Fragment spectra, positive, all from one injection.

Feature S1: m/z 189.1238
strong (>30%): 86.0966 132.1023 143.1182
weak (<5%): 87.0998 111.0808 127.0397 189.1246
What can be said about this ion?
Likely formula C8H16N2O3 ([M+H]+, ion C8H17N2O3+). Likely class: Carboxylic acids and derivatives. (p = 0.97). Retention time: 39 s.
Ranked candidates for C8H16N2O3 [M+H]+: 16% Gly-Ile, CCC(C)C(NC(=O)CN)C(=O)O; 12% Gly-Leu, CC(C)CC(NC(=O)CN)C(=O)O; 72% something else

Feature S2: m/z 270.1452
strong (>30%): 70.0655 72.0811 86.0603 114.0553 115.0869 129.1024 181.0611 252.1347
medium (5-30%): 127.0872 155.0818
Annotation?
Peaks explained: 252.1347 C12H18N3O3+, 115.0869 C5H11N2O+, 72.0811 C4H10N+, 70.0655 C4H8N+. Likely formula C12H19N3O4 ([M+H]+, ion C12H20N3O4+). Likely class: Carboxylic acids and derivatives. (p = 0.95). Retention time: 39 s.

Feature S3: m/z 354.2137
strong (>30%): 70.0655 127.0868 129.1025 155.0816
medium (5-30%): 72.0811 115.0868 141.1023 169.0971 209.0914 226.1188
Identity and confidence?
Likely formula C16H27N5O4 ([M+H]+, ion C16H28N5O4+). (p = 0.96). Retention time: 40 s.
Ranked candidates for C16H27N5O4 [M+H]+: 9% CC(NC(=O)C1CCCN1C(=O)CN)C(=O)NCC(=O)N1CCCC1 (in silico); 3% CNC(=O)C1CCCN1C(=O)C(C)NC(=O)C1CCCN1C(=O)CN (in silico); 88% something else

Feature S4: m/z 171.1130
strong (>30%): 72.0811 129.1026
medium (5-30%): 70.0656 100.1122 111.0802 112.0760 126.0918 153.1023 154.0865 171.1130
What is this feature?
Fragments: 129.1026 C6H13N2O+, 72.0811 C4H10N+. Composition C8H15N2O2+; not identified further. (p = 1.00). Retention time: 40 s.

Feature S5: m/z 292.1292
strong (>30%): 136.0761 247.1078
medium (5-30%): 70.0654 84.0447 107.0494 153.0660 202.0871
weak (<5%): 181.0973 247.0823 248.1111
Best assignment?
Fragments: 247.1078 C13H15N2O3+, 136.0761 C8H10NO+, 84.0447 C4H6NO+. Best ion formula, uncertain: C14H18N3O4+. Likely class: Carboxylic acids and derivatives. (p = 0.76). Retention time: 41 s.

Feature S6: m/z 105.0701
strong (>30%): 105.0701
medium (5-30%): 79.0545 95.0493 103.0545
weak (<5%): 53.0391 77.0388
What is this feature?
Assigned ions: 79.0545 C6H7+, 77.0388 C6H5+. Composition C8H9+; not identified further. (p = 1.00). Retention time: 42 s.

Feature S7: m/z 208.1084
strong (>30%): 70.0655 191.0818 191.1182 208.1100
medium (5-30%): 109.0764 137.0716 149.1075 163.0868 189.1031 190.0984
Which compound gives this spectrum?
Composition C10H14N3O2+; not identified further. (p = 0.99). Retention time: 43 s.

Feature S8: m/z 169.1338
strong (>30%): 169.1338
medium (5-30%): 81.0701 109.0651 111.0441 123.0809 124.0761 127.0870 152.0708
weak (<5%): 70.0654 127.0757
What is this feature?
Peaks explained: 124.0761 C7H10NO+, 109.0651 C7H9O+, 81.0701 C6H9+. Composition C9H17N2O+; not identified further. Possibly formed in the source. (p = 0.99). Retention time: 44 s.

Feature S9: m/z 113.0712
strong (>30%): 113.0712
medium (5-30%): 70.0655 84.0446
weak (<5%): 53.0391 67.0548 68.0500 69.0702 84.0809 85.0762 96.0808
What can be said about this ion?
Composition C5H9N2O+; not identified further. (p = 1.00). Retention time: 44 s.

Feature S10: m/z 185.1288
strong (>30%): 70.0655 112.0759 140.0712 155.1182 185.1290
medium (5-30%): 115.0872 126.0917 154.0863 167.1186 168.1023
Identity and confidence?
Composition C9H17N2O2+; not identified further. (p = 0.99). Retention time: 44 s.

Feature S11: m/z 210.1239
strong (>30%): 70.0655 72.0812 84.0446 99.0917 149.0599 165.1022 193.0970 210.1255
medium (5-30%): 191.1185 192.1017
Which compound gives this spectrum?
Composition C10H16N3O2+; not identified further. (p = 0.97). Retention time: 45 s.

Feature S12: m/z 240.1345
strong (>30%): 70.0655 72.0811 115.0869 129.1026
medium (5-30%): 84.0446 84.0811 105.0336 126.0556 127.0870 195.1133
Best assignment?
Assigned ions: 129.1026 C6H13N2O+, 127.0870 C6H11N2O+, 115.0869 C5H11N2O+, 84.0446 C4H6NO+, 72.0811 C4H10N+, 70.0655 C4H8N+. Likely formula C11H17N3O3 ([M+H]+, ion C11H18N3O3+). (p = 0.76). Retention time: 45 s.
Ranked candidates for C11H17N3O3 [M+H]+: 21% O=C1CCC(C(=O)NCC(=O)N2CCCC2)N1; 79% something else

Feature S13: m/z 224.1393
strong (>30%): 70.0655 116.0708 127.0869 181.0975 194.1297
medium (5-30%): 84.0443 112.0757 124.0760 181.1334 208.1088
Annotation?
Composition C11H18N3O2+; not identified further. (p = 0.91). Retention time: 46 s.

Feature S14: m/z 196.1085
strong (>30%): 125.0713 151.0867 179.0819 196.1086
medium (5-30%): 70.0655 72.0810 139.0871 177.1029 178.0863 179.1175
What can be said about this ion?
Best ion formula, uncertain: C9H14N3O2+. (p = 0.89). Retention time: 46 s.

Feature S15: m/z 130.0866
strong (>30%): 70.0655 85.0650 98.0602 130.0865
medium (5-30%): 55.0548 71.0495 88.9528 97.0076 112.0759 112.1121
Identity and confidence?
Assigned ions: 98.0602 C5H8NO+, 85.0650 C5H9O+, 70.0655 C4H8N+. Composition C6H12NO2+; not identified further. (p = 0.98). Retention time: 46 s.

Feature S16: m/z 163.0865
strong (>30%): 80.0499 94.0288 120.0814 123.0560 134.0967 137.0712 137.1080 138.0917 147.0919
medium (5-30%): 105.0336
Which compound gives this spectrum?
Composition C9H11N2O+; not identified further. (p = 0.97). Retention time: 46 s.

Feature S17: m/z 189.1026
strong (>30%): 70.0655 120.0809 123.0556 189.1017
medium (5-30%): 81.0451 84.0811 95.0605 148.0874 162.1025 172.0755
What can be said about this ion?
Fragments: 123.0556 C6H7N2O+, 120.0809 C8H10N+, 95.0605 C5H7N2+, 84.0811 C5H10N+, 81.0451 C4H5N2+, 70.0655 C4H8N+. Composition C11H13N2O+; not identified further. (p = 0.94). Retention time: 47 s.

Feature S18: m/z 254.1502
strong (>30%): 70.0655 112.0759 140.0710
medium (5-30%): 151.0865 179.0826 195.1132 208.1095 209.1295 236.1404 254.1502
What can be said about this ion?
Composition C12H20N3O3+; not identified further. Likely class: Carboxylic acids and derivatives. (p = 0.99). Retention time: 47 s.

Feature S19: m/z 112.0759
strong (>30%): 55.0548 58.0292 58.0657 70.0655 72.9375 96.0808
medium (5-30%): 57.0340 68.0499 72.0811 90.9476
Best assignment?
Assigned ions: 70.0655 C4H8N+, 68.0499 C4H6N+, 58.0657 C3H8N+, 58.0292 C2H4NO+, 57.0340 C3H5O+, 55.0548 C4H7+. Composition C6H10NO+; not identified further. (p = 0.97). Retention time: 47 s.

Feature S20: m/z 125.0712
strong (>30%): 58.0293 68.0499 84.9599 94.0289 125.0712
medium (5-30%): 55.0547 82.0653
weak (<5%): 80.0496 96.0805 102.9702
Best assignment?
Likely formula C6H8N2O ([M+H]+, ion C6H9N2O+). (p = 0.98). Retention time: 47 s.
Ranked candidates for C6H8N2O [M+H]+: 50% N-methyl-1H-pyrrole-2-carboxamide, CNC(=O)c1ccc[nH]1; 50% something else

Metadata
Organism or sample type: Homo sapiens
Instrument: Q Exactive
Material: tooth crown (enamel and dentin)
Treatment: peroxymonosulfate bleaching
Method: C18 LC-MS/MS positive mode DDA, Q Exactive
Dataset: phase 3 300 human teeth samples
